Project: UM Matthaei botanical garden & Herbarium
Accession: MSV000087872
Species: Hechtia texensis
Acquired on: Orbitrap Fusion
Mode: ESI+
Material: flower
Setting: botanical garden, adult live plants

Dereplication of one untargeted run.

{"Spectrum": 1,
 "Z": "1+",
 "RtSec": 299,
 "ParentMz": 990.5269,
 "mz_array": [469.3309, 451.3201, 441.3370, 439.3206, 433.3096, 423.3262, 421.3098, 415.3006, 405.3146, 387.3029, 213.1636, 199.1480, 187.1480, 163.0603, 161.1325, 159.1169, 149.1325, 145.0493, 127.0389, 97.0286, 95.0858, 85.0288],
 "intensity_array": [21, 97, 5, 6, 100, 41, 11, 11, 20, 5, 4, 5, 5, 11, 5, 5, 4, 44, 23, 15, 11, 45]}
Likely formula C48H76O20 ([M+NH4]+, ion C48H80NO20+).
Annotated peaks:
- 85.0288 C4H5O2+
- 95.0858 C7H11+
- 97.0286 C5H5O2+
- 145.0493 C6H9O4+
- 149.1325 C11H17+
- 159.1169 C12H15+
- 161.1325 C12H17+
- 163.0603 C6H11O5+
- 187.1480 C14H19+
- 199.1480 C15H19+
- 213.1636 C16H21+
- 405.3146 C29H41O+
- 415.3006 C30H39O+
- 421.3098 C29H41O2+
- 423.3262 C29H43O2+
- 433.3096 C30H41O2+
- 439.3206 C29H43O3+
- 441.3370 C29H45O3+
- 451.3201 C30H43O3+
- 469.3309 C30H45O4+

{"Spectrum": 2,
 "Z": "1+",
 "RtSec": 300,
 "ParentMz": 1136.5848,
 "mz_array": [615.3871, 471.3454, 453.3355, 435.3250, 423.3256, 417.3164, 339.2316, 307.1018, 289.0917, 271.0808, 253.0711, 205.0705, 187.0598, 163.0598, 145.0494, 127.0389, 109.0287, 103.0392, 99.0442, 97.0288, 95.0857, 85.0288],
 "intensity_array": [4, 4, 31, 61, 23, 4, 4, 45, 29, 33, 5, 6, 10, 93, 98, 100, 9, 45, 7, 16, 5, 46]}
Likely formula C54H86O24 ([M+NH4]+, ion C54H90NO24+).
Annotated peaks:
- 85.0288 C4H5O2+
- 95.0857 C7H11+
- 97.0288 C5H5O2+
- 99.0442 C5H7O2+
- 103.0392 C4H7O3+
- 109.0287 C6H5O2+
- 145.0494 C6H9O4+
- 163.0598 C6H11O5+
- 187.0598 C8H11O5+
- 205.0705 C8H13O6+
- 253.0711 C12H13O6+
- 271.0808 C12H15O7+
- 289.0917 C12H17O8+
- 307.1018 C12H19O9+
- 339.2316 C23H31O2+
- 423.3256 C29H43O2+
- 435.3250 C30H43O2+
- 453.3355 C30H45O3+
- 471.3454 C30H47O4+

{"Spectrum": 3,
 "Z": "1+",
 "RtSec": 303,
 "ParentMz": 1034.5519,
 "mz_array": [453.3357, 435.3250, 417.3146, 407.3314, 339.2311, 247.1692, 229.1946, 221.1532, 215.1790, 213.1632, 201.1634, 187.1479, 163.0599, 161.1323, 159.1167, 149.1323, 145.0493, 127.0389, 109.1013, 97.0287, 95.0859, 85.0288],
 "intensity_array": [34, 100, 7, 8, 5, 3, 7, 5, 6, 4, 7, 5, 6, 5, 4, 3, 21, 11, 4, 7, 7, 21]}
Likely formula C50H80O21 ([M+NH4]+, ion C50H84NO21+).
Annotated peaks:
- 85.0288 C4H5O2+
- 95.0859 C7H11+
- 97.0287 C5H5O2+
- 145.0493 C6H9O4+
- 161.1323 C12H17+
- 163.0599 C6H11O5+
- 187.1479 C14H19+
- 201.1634 C15H21+
- 213.1632 C16H21+
- 215.1790 C16H23+
- 221.1532 C14H21O2+
- 229.1946 C17H25+
- 339.2311 C23H31O2+
- 407.3314 C29H43O+
- 417.3146 C30H41O+
- 435.3250 C30H43O2+
- 453.3357 C30H45O3+

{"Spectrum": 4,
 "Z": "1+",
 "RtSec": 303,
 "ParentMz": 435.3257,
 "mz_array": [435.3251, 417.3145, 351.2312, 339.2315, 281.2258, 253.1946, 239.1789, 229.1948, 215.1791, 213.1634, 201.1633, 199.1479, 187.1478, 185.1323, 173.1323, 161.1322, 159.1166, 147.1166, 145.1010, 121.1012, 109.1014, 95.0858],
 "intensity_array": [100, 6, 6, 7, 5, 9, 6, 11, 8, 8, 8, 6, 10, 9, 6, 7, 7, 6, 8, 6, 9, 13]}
Composition C30H43O2+; not identified further. Co-elutes with 2, which gives this ion as a fragment: possibly formed in the source.
Annotated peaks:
- 95.0858 C7H11+
- 109.1014 C8H13+
- 121.1012 C9H13+
- 145.1010 C11H13+
- 147.1166 C11H15+
- 159.1166 C12H15+
- 161.1322 C12H17+
- 173.1323 C13H17+
- 185.1323 C14H17+
- 187.1478 C14H19+
- 199.1479 C15H19+
- 201.1633 C15H21+
- 213.1634 C16H21+
- 215.1791 C16H23+
- 229.1948 C17H25+
- 239.1789 C18H23+
- 253.1946 C19H25+
- 281.2258 C21H29+
- 339.2315 C23H31O2+ loss of C7H12
- 351.2312 C24H31O2+ loss of C6H12
- 417.3145 C30H41O+ loss of H2O
- 435.3251 precursor

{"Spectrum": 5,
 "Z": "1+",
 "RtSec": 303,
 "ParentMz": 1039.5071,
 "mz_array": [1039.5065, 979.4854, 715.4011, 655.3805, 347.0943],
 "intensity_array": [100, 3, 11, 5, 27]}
Likely formula C50H80O21 ([M+Na]+, ion C50H80NaO21+). Likely class: Prenol lipids.
Annotated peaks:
- 347.0943 C12H20NaO10+
- 655.3805 C36H56NaO9+
- 715.4011 C38H60NaO11+
- 979.4854 C48H76NaO19+ loss of C2H4O2
- 1039.5065 precursor
Possible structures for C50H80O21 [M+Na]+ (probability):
- 0.17 CC(=O)OCC1OC(OC2C(O)CC3(C)C(CCC4(C)C3CC=C3C5CC(C)(C)CCC5(C(=O)OC5OC(COC6OC(CO)C(O)C(O)C6O)C(O)C(O)C5O)CCC34C)C2(C)CO)C(O)C(O)C1O
- 0.09 CC(=O)OCC1(C)C(OC2OC(CO)C(O)C(O)C2O)C(O)CC2(C)C1CCC1(C)C2CC=C2C3CC(C)(C)CCC3(C(=O)OC3OC(COC4OC(CO)C(O)C(O)C4O)C(O)C(O)C3O)CCC21C (in silico)
- 0.74 other

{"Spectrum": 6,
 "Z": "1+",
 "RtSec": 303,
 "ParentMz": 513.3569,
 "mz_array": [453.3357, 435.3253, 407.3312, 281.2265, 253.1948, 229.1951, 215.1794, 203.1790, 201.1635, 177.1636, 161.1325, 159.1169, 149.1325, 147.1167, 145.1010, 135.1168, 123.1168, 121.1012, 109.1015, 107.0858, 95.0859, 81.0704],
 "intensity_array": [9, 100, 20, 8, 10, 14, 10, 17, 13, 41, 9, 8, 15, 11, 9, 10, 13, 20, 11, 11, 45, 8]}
Composition C32H49O5+; not identified further.
Annotated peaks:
- 81.0704 C6H9+
- 95.0859 C7H11+
- 107.0858 C8H11+
- 109.1015 C8H13+
- 121.1012 C9H13+
- 123.1168 C9H15+
- 135.1168 C10H15+
- 145.1010 C11H13+
- 147.1167 C11H15+
- 149.1325 C11H17+
- 159.1169 C12H15+
- 161.1325 C12H17+
- 177.1636 C13H21+
- 201.1635 C15H21+
- 203.1790 C15H23+
- 215.1794 C16H23+
- 229.1951 C17H25+
- 253.1948 C19H25+
- 281.2265 C21H29+
- 407.3312 C29H43O+
- 435.3253 C30H43O2+ loss of C2H6O3
- 453.3357 C30H45O3+ loss of C2H4O2

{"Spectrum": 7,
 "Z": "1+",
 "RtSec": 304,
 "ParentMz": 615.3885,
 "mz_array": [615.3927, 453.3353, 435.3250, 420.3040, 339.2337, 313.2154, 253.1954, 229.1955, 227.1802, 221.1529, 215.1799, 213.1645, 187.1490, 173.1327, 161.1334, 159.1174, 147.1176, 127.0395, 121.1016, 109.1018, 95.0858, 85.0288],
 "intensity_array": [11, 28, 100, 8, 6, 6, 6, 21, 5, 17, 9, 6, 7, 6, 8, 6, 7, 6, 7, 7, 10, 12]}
Composition C36H55O8+; not identified further.
Annotated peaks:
- 85.0288 C4H5O2+
- 95.0858 C7H11+
- 109.1018 C8H13+
- 121.1016 C9H13+
- 147.1176 C11H15+
- 159.1174 C12H15+
- 161.1334 C12H17+
- 173.1327 C13H17+
- 187.1490 C14H19+
- 213.1645 C16H21+
- 215.1799 C16H23+
- 221.1529 C14H21O2+
- 227.1802 C17H23+
- 229.1955 C17H25+
- 253.1954 C19H25+
- 313.2154 C21H29O2+
- 339.2337 C23H31O2+
- 435.3250 C30H43O2+
- 453.3353 C30H45O3+
- 615.3927 precursor

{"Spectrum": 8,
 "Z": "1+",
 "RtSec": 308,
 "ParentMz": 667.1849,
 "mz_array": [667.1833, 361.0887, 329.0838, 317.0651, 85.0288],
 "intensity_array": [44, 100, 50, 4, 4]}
Composition C28H36NaO17+; not identified further.
Annotated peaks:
- 329.0838 C12H18NaO9+
- 361.0887 C16H18NaO8+
- 667.1833 precursor

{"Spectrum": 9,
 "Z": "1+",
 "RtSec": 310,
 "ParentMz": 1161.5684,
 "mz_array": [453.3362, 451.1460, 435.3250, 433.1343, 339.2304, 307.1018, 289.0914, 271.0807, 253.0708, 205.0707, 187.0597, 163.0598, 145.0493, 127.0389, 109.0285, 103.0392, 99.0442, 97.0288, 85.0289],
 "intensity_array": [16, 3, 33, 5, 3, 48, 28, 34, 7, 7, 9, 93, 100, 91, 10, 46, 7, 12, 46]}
Composition C56H89O25+; not identified further.
Annotated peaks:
- 85.0289 C4H5O2+
- 97.0288 C5H5O2+
- 99.0442 C5H7O2+
- 103.0392 C4H7O3+
- 109.0285 C6H5O2+
- 145.0493 C6H9O4+
- 163.0598 C6H11O5+
- 187.0597 C8H11O5+
- 205.0707 C8H13O6+
- 253.0708 C12H13O6+
- 271.0807 C12H15O7+
- 289.0914 C12H17O8+
- 307.1018 C12H19O9+
- 433.1343 C18H25O12+
- 435.3250 C30H43O2+
- 453.3362 C30H45O3+

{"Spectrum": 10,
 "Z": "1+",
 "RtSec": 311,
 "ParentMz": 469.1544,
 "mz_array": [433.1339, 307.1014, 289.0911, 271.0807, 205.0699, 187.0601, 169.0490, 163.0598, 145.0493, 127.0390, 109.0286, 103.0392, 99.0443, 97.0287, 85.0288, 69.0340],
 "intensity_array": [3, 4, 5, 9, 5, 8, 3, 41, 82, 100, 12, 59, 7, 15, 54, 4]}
Composition C18H29O14+; not identified further.
Annotated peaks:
- 85.0288 C4H5O2+
- 97.0287 C5H5O2+
- 99.0443 C5H7O2+
- 103.0392 C4H7O3+
- 109.0286 C6H5O2+
- 145.0493 C6H9O4+
- 163.0598 C6H11O5+
- 187.0601 C8H11O5+
- 205.0699 C8H13O6+
- 271.0807 C12H15O7+
- 289.0911 C12H17O8+

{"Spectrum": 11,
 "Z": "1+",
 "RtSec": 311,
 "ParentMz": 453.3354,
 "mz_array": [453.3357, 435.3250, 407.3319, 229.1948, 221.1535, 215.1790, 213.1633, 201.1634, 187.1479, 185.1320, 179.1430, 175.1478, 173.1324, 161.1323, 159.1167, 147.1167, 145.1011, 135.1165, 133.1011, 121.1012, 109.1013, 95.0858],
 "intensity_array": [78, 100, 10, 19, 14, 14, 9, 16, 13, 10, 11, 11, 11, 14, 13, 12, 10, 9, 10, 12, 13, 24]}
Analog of Betulonic acid (C=C(C)C1CCC2(C(=O)O)CCC3(C)C(CCC4C5(C)CCC(=O)C(C)(C)C5CCC43C)C12); mass difference -2.0157, -H2. Formula C30H44O3, [M+H]+. The formula is firmer than the structure. Possibly an in-source product of 9.
Annotated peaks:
- 95.0858 C7H11+
- 109.1013 C8H13+
- 121.1012 C9H13+
- 133.1011 C10H13+
- 135.1165 C10H15+
- 145.1011 C11H13+
- 147.1167 C11H15+
- 159.1167 C12H15+
- 161.1323 C12H17+
- 173.1324 C13H17+
- 175.1478 C13H19+
- 185.1320 C14H17+
- 187.1479 C14H19+
- 201.1634 C15H21+
- 213.1633 C16H21+
- 215.1790 C16H23+
- 407.3319 C29H43O+ loss of CH2O2
- 435.3250 C30H43O2+ loss of H2O
- 453.3357 precursor

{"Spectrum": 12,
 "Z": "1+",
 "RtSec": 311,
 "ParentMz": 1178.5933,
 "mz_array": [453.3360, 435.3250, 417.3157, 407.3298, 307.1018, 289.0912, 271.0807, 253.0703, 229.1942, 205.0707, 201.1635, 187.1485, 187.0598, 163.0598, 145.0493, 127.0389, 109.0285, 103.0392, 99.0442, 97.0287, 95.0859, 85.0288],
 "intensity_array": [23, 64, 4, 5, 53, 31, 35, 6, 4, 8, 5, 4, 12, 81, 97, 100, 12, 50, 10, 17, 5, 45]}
Likely formula C56H88O25 ([M+NH4]+, ion C56H92NO25+).
Annotated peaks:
- 85.0288 C4H5O2+
- 95.0859 C7H11+
- 97.0287 C5H5O2+
- 99.0442 C5H7O2+
- 103.0392 C4H7O3+
- 109.0285 C6H5O2+
- 145.0493 C6H9O4+
- 163.0598 C6H11O5+
- 187.0598 C8H11O5+
- 187.1485 C14H19+
- 201.1635 C15H21+
- 205.0707 C8H13O6+
- 253.0703 C12H13O6+
- 271.0807 C12H15O7+
- 289.0912 C12H17O8+
- 307.1018 C12H19O9+
- 407.3298 C29H43O+
- 417.3157 C30H41O+
- 435.3250 C30H43O2+
- 453.3360 C30H45O3+

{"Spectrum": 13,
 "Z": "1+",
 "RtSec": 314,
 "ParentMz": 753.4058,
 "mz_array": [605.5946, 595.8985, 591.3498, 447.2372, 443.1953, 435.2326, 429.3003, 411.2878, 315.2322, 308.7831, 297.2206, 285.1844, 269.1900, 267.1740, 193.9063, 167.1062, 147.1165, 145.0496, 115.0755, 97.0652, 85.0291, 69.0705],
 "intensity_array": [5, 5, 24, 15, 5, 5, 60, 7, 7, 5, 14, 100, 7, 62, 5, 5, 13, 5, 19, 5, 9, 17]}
Composition C39H61O14+; not identified further. Likely class: Steroids and steroid derivatives.
Annotated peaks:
- 69.0705 C5H9+
- 85.0291 C4H5O2+
- 97.0652 C6H9O+
- 115.0755 C6H11O2+
- 145.0496 C6H9O4+
- 147.1165 C11H15+
- 167.1062 C10H15O2+
- 267.1740 C19H23O+
- 269.1900 C19H25O+
- 285.1844 C19H25O2+
- 297.2206 C21H29O+
- 315.2322 C21H31O2+
- 411.2878 C27H39O3+
- 429.3003 C27H41O4+
- 447.2372 C25H35O7+

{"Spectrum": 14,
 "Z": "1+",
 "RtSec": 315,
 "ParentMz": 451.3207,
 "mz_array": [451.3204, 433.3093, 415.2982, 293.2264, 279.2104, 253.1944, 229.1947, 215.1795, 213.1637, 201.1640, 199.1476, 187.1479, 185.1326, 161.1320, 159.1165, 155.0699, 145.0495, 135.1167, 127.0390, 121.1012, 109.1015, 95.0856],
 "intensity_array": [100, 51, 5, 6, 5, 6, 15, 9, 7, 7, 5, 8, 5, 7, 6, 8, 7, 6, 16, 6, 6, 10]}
Composition C30H43O3+; not identified further.
Annotated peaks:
- 95.0856 C7H11+
- 109.1015 C8H13+
- 121.1012 C9H13+
- 135.1167 C10H15+
- 155.0699 C8H11O3+
- 159.1165 C12H15+
- 161.1320 C12H17+
- 185.1326 C14H17+
- 187.1479 C14H19+
- 199.1476 C15H19+
- 201.1640 C15H21+
- 213.1637 C16H21+
- 215.1795 C16H23+
- 229.1947 C17H25+
- 253.1944 C19H25+
- 279.2104 C21H27+
- 293.2264 C22H29+
- 415.2982 C30H39O+ loss of 2 H2O
- 433.3093 C30H41O2+ loss of H2O
- 451.3204 precursor

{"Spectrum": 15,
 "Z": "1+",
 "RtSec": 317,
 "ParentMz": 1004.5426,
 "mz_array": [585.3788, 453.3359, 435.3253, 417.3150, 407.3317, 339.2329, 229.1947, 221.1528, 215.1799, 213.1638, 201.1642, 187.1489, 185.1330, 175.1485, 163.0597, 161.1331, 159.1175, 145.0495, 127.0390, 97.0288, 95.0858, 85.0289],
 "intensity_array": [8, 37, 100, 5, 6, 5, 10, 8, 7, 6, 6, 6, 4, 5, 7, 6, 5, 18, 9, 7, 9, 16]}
Likely formula C49H78O20 ([M+NH4]+, ion C49H82NO20+). Likely class: Steroids and steroid derivatives.
Annotated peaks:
- 85.0289 C4H5O2+
- 95.0858 C7H11+
- 97.0288 C5H5O2+
- 145.0495 C6H9O4+
- 159.1175 C12H15+
- 161.1331 C12H17+
- 163.0597 C6H11O5+
- 175.1485 C13H19+
- 185.1330 C14H17+
- 187.1489 C14H19+
- 201.1642 C15H21+
- 213.1638 C16H21+
- 215.1799 C16H23+
- 221.1528 C14H21O2+
- 229.1947 C17H25+
- 339.2329 C23H31O2+
- 407.3317 C29H43O+
- 417.3150 C30H41O+
- 435.3253 C30H43O2+
- 453.3359 C30H45O3+
- 585.3788 C35H53O7+

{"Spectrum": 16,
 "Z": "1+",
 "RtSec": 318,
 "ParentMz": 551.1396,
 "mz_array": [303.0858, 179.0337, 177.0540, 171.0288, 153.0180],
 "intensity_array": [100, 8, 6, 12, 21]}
Likely formula C25H26O14 ([M+H]+, ion C25H27O14+). Likely class: Flavonoids.
Annotated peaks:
- 153.0180 C7H5O4+
- 171.0288 C7H7O5+
- 177.0540 C10H9O3+
- 179.0337 C9H7O4+
- 303.0858 C16H15O6+
Possible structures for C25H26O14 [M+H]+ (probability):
- 0.19 COc1ccc(C2CC(=O)c3c(O)cc(OC4OC(COC(=O)CC(=O)O)C(O)C(O)C4O)cc3O2)cc1O (in silico)
- 0.81 other

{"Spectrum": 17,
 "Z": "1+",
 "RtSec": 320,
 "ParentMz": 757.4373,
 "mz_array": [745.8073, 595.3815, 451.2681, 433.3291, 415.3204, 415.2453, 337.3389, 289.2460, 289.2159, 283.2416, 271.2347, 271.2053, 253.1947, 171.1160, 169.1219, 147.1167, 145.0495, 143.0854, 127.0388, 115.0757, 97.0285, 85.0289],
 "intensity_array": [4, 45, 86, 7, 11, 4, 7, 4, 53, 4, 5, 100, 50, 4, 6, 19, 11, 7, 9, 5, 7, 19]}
Likely formula C39H64O14 ([M+H]+, ion C39H65O14+). Likely class: Steroids and steroid derivatives.
Annotated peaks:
- 85.0289 C4H5O2+
- 97.0285 C5H5O2+
- 115.0757 C6H11O2+
- 143.0854 C11H11+
- 145.0495 C6H9O4+
- 147.1167 C11H15+
- 169.1219 C10H17O2+
- 171.1160 C13H15+
- 253.1947 C19H25+
- 271.2053 C19H27O+
- 289.2159 C19H29O2+
- 415.3204 C27H43O3+
- 451.2681 C25H39O7+
- 595.3815 C33H55O9+

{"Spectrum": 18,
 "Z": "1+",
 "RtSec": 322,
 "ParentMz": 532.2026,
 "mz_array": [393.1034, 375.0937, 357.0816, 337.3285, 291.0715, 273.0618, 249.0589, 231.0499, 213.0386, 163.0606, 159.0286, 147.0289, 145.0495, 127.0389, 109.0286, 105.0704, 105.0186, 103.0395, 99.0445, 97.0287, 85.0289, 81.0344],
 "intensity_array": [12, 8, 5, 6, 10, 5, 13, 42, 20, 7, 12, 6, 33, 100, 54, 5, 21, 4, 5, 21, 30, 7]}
Likely formula C23H30O13 ([M+NH4]+, ion C23H34NO13+).
Annotated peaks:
- 81.0344 C5H5O+
- 85.0289 C4H5O2+
- 97.0287 C5H5O2+
- 99.0445 C5H7O2+
- 105.0186 C3H5O4+
- 105.0704 C8H9+
- 109.0286 C6H5O2+
- 145.0495 C6H9O4+
- 147.0289 C5H7O5+
- 159.0286 C6H7O5+
- 163.0606 C6H11O5+
- 213.0386 C9H9O6+
- 231.0499 C9H11O7+
- 273.0618 C11H13O8+
- 291.0715 C11H15O9+
- 357.0816 C15H17O10+
- 375.0937 C15H19O11+
- 393.1034 C15H21O12+

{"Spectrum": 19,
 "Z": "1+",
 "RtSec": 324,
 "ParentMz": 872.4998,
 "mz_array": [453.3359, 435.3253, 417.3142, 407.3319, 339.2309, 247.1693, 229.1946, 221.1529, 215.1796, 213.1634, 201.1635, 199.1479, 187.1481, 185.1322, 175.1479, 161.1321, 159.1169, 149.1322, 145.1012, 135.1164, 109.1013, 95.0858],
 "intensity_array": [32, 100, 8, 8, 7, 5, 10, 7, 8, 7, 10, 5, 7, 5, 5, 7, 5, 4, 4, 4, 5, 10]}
Likely formula C44H70O16 ([M+NH4]+, ion C44H74NO16+).
Annotated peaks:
- 95.0858 C7H11+
- 109.1013 C8H13+
- 135.1164 C10H15+
- 159.1169 C12H15+
- 161.1321 C12H17+
- 175.1479 C13H19+
- 185.1322 C14H17+
- 187.1481 C14H19+
- 199.1479 C15H19+
- 201.1635 C15H21+
- 213.1634 C16H21+
- 215.1796 C16H23+
- 221.1529 C14H21O2+
- 229.1946 C17H25+
- 247.1693 C16H23O2+
- 339.2309 C23H31O2+
- 407.3319 C29H43O+
- 417.3142 C30H41O+
- 435.3253 C30H43O2+
- 453.3359 C30H45O3+

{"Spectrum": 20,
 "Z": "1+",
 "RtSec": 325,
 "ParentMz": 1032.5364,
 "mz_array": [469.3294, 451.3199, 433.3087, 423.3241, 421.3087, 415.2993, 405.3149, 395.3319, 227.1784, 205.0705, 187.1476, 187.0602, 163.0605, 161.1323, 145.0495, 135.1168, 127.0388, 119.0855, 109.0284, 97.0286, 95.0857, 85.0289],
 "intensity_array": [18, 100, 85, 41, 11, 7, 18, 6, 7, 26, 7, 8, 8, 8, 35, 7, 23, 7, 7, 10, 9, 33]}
Likely formula C50H78O21 ([M+NH4]+, ion C50H82NO21+).
Annotated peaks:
- 85.0289 C4H5O2+
- 95.0857 C7H11+
- 97.0286 C5H5O2+
- 109.0284 C6H5O2+
- 119.0855 C9H11+
- 135.1168 C10H15+
- 145.0495 C6H9O4+
- 161.1323 C12H17+
- 163.0605 C6H11O5+
- 187.0602 C8H11O5+
- 187.1476 C14H19+
- 205.0705 C8H13O6+
- 395.3319 C28H43O+
- 405.3149 C29H41O+
- 415.2993 C30H39O+
- 421.3087 C29H41O2+
- 423.3241 C29H43O2+
- 433.3087 C30H41O2+
- 451.3199 C30H43O3+
- 469.3294 C30H45O4+

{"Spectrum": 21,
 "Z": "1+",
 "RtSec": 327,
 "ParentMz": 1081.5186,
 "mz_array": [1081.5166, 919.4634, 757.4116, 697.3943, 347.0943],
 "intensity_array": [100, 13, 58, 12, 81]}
Likely formula C52H82O22 ([M+Na]+, ion C52H82NaO22+). Likely class: Prenol lipids.
Annotated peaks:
- 347.0943 C12H20NaO10+
- 757.4116 C40H62NaO12+
- 919.4634 C46H72NaO17+
- 1081.5166 precursor

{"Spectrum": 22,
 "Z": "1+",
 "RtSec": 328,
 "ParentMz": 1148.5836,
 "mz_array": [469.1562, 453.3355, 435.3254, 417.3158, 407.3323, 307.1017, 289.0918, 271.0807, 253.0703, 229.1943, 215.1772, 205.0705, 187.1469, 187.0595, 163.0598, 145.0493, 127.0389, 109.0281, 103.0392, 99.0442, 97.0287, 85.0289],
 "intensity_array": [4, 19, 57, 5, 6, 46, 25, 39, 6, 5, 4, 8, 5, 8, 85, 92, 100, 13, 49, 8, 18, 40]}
Likely formula C55H86O24 ([M+NH4]+, ion C55H90NO24+). Likely class: Prenol lipids.
Annotated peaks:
- 85.0289 C4H5O2+
- 97.0287 C5H5O2+
- 99.0442 C5H7O2+
- 103.0392 C4H7O3+
- 109.0281 C6H5O2+
- 145.0493 C6H9O4+
- 163.0598 C6H11O5+
- 187.0595 C8H11O5+
- 205.0705 C8H13O6+
- 229.1943 C17H25+
- 253.0703 C12H13O6+
- 271.0807 C12H15O7+
- 289.0918 C12H17O8+
- 307.1017 C12H19O9+
- 407.3323 C29H43O+
- 417.3158 C30H41O+
- 435.3254 C30H43O2+
- 453.3355 C30H45O3+

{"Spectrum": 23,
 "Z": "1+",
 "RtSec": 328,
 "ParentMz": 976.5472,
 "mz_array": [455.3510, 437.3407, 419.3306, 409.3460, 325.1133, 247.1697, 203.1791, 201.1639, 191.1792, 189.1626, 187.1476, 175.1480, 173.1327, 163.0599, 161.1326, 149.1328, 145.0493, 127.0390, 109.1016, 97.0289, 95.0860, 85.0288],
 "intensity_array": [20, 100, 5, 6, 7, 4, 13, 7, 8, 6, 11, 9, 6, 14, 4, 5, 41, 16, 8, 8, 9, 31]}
Likely formula C48H78O19 ([M+NH4]+, ion C48H82NO19+). Likely class: Prenol lipids.
Annotated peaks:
- 85.0288 C4H5O2+
- 95.0860 C7H11+
- 97.0289 C5H5O2+
- 109.1016 C8H13+
- 145.0493 C6H9O4+
- 149.1328 C11H17+
- 163.0599 C6H11O5+
- 173.1327 C13H17+
- 175.1480 C13H19+
- 187.1476 C14H19+
- 191.1792 C14H23+
- 201.1639 C15H21+
- 203.1791 C15H23+
- 247.1697 C16H23O2+
- 325.1133 C12H21O10+
- 409.3460 C29H45O+
- 419.3306 C30H43O+
- 437.3407 C30H45O2+
- 455.3510 C30H47O3+

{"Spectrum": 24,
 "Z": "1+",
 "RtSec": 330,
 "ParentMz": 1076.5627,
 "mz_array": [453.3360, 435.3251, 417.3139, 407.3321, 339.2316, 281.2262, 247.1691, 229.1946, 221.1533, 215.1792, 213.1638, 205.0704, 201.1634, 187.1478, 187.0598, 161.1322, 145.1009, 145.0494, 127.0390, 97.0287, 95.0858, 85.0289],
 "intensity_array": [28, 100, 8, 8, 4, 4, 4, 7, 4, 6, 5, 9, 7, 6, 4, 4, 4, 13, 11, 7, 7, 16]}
Likely formula C52H82O22 ([M+NH4]+, ion C52H86NO22+).
Annotated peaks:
- 85.0289 C4H5O2+
- 95.0858 C7H11+
- 97.0287 C5H5O2+
- 145.0494 C6H9O4+
- 161.1322 C12H17+
- 187.1478 C14H19+
- 201.1634 C15H21+
- 205.0704 C8H13O6+
- 213.1638 C16H21+
- 215.1792 C16H23+
- 221.1533 C14H21O2+
- 229.1946 C17H25+
- 407.3321 C29H43O+
- 417.3139 C30H41O+
- 435.3251 C30H43O2+
- 453.3360 C30H45O3+

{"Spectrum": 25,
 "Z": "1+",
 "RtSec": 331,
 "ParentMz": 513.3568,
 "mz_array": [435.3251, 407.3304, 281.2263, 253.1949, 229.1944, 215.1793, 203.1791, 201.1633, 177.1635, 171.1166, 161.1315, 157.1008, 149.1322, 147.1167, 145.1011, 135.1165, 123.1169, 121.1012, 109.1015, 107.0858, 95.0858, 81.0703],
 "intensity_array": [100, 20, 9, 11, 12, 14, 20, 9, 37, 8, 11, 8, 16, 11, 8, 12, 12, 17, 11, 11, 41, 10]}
Composition C32H49O5+; not identified further.
Annotated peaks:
- 81.0703 C6H9+
- 95.0858 C7H11+
- 107.0858 C8H11+
- 109.1015 C8H13+
- 121.1012 C9H13+
- 123.1169 C9H15+
- 135.1165 C10H15+
- 145.1011 C11H13+
- 147.1167 C11H15+
- 149.1322 C11H17+
- 157.1008 C12H13+
- 171.1166 C13H15+
- 177.1635 C13H21+
- 201.1633 C15H21+
- 203.1791 C15H23+
- 215.1793 C16H23+
- 229.1944 C17H25+
- 253.1949 C19H25+
- 281.2263 C21H29+
- 407.3304 C29H43O+
- 435.3251 C30H43O2+ loss of C2H6O3
